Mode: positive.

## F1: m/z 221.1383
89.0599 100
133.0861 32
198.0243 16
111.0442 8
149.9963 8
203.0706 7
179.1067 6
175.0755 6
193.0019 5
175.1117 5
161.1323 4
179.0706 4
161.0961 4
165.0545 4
Likely formula C10H20O5 ([M+H]+, ion C10H21O5+). Energy setting: 20.
Candidates, with the chance of each: 15-Crown-5, C1COCCOCCOCCOCCO1 as [M+H]+: 50%; pentaethylene glycol, OCCOCCOCCOCCOCCO as [M+H-H2O]+: 14%; none of these: 36%
Assigned peaks: 133.0861: C6H13O3+ (loss of C4H8O2); 111.0442: C6H7O2+; 89.0599: C4H9O2+

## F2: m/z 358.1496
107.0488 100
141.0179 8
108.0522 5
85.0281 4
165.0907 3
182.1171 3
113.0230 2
Likely formula C16H20O8 ([M+NH4]+, ion C16H24NO8+). Likely class: Organooxygen compounds. Energy setting: 30.
Candidates for C16H20O8 [M+NH4]+, with the chance of each: CC(=O)CCc1ccc(OC2OC(C(=O)O)C(O)C(O)C2O)cc1 (in silico): 15%; none of these: 85%
Assigned peaks: 141.0179: C6H5O4+; 107.0488: C7H7O+; 85.0281: C4H5O2+

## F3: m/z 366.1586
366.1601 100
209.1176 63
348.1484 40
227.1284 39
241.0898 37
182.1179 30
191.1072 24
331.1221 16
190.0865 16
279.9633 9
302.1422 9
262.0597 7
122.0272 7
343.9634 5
Composition C15H28NO7S+; not identified further. Likely class: Carboxylic acids and derivatives. Energy setting: 20.
Assigned peaks: 366.1601: precursor; 348.1484: C15H26NO6S+ (loss of H2O); 331.1221: C15H23O6S+ (loss of H2O + NH3); 302.1422: C14H24NO4S+ (loss of CH2O2 + H2O); 241.0898: C12H17O3S+; 227.1284: C12H19O4+; 209.1176: C12H17O3+; 191.1072: C12H15O2+; 190.0865: C11H12NO2+; 182.1179: C10H16NO2+; 122.0272: C3H8NO2S+

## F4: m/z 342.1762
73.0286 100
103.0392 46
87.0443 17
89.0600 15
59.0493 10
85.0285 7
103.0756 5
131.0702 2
Likely formula C13H24O9 ([M+NH4]+, ion C13H28NO9+). Energy setting: 50.
Candidates for C13H24O9 [M+NH4]+, with the chance of each: O=COCCOCCOCCOCCOCCOCC(=O)O (in silico): 9%; O=COC(=O)COCCOCCOCCOCCOCCO (in silico): 6%; none of these: 85%
Assigned peaks: 103.0756: C5H11O2+; 103.0392: C4H7O3+; 89.0600: C4H9O2+; 87.0443: C4H7O2+; 85.0285: C4H5O2+; 73.0286: C3H5O2+; 59.0493: C3H7O+

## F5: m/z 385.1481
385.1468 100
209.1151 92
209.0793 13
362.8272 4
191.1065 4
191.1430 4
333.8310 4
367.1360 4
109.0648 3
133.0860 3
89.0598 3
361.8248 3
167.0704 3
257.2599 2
Likely formula C16H26O9 ([M+Na]+, ion C16H26NaO9+). Energy setting: 20.
Assigned peaks: 385.1468: precursor; 209.1151: C10H18NaO3+; 209.0793: C9H14NaO4+; 191.1430: C13H19O+; 191.1065: C12H15O2+

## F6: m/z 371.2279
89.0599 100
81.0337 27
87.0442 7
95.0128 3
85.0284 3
Composition C16H35O9+; not identified further. Energy setting: 60.
Assigned peaks: 89.0599: C4H9O2+; 87.0442: C4H7O2+; 81.0337: C5H5O+

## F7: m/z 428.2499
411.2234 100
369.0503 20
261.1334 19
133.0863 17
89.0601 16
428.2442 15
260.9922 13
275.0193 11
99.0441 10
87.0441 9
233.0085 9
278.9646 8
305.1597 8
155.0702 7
Composition C18H38NO10+; not identified further. This ion alone may not settle the call. Energy setting: 20.
Assigned peaks: 411.2234: C18H35O10+ (loss of NH3); 155.0702: C8H11O3+; 133.0863: C6H13O3+; 99.0441: C5H7O2+; 89.0601: C4H9O2+; 87.0441: C4H7O2+

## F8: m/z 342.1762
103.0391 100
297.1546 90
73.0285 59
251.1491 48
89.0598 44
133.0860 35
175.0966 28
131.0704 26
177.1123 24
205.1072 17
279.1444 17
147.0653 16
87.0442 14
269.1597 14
Likely formula C13H24O9 ([M+NH4]+, ion C13H28NO9+). Energy setting: 20.
Candidates for C13H24O9 [M+NH4]+, with the chance of each: O=COCCOCCOCCOCCOCCOCC(=O)O (in silico): 9%; O=COC(=O)COCCOCCOCCOCCOCCO (in silico): 6%; none of these: 85%
Assigned peaks: 297.1546: C12H25O8+ (loss of CH3NO); 279.1444: C12H23O7+ (loss of CH5NO2); 269.1597: C11H25O7+ (loss of C2H3NO2); 251.1491: C11H23O6+ (loss of C2H5NO3); 205.1072: C9H17O5+; 177.1123: C8H17O4+; 175.0966: C8H15O4+; 147.0653: C6H11O4+; 133.0860: C6H13O3+; 131.0704: C6H11O3+; 103.0391: C4H7O3+; 89.0598: C4H9O2+; 87.0442: C4H7O2+; 73.0285: C3H5O2+

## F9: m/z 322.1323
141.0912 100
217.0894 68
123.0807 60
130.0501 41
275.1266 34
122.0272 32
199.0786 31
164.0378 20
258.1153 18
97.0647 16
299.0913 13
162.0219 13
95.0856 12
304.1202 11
Likely formula C13H23NO6S ([M+H]+, ion C13H24NO6S+). Energy setting: 25.
Assigned peaks: 258.1153: C12H20NO3S+ (loss of CH2O2 + H2O); 217.0894: C10H17O3S+; 199.0786: C10H15O2S+; 164.0378: C5H10NO3S+; 162.0219: C5H8NO3S+; 141.0912: C8H13O2+; 130.0501: C5H8NO3+; 123.0807: C8H11O+; 122.0272: C3H8NO2S+; 97.0647: C6H9O+; 95.0856: C7H11+

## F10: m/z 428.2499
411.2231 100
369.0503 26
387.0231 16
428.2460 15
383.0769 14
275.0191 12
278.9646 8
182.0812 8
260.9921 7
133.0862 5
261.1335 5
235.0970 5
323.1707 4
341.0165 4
Composition C18H38NO10+; not identified further. This ion alone may not settle the call. Energy setting: 15.
Assigned peaks: 428.2460: precursor; 411.2231: C18H35O10+ (loss of NH3); 235.0970: C13H15O4+; 182.0812: C9H12NO3+; 133.0862: C6H13O3+

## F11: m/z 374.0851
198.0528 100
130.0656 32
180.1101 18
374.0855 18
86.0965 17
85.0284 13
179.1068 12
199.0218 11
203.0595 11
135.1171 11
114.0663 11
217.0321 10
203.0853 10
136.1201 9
Likely formula C16H17NO8 ([M+Na]+, ion C16H17NNaO8+). Energy setting: 40.
Assigned peaks: 374.0855: precursor; 217.0321: C6H10NaO7+; 203.0853: C16H11+; 199.0218: C6H8NaO6+; 198.0528: C10H9NNaO2+; 179.1068: C11H15O2+; 135.1171: C10H15+; 130.0656: C9H8N+; 86.0965: C5H12N+; 85.0284: C4H5O2+

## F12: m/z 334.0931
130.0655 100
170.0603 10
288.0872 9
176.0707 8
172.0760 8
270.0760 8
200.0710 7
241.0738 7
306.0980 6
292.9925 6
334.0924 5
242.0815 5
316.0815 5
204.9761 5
Composition C16H16NO7+; not identified further. Energy setting: 20.
Candidates for C16H17NO8 [M+H-H2O]+, with the chance of each: Indolylacetylglucuronide, O=C(Cc1c[nH]c2ccccc12)OC1OC(C(=O)O)C(O)C(O)C1O: 7%; O=C(O)Cc1cn(C2OC(C(=O)O)C(O)C(O)C2O)c2ccccc12 (in silico): 4%; none of these: 89%
Assigned peaks: 334.0924: precursor; 316.0815: C16H14NO6+ (loss of H2O); 306.0980: C15H16NO6+ (loss of CO); 288.0872: C15H14NO5+ (loss of CH2O2); 270.0760: C15H12NO4+ (loss of CH2O2 + H2O); 242.0815: C14H12NO3+ (loss of C2H4O4); 200.0710: C12H10NO2+; 176.0707: C10H10NO2+; 172.0760: C11H10NO+; 170.0603: C11H8NO+; 130.0655: C9H8N+

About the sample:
Species named by the depositors: Homo sapiens
Study: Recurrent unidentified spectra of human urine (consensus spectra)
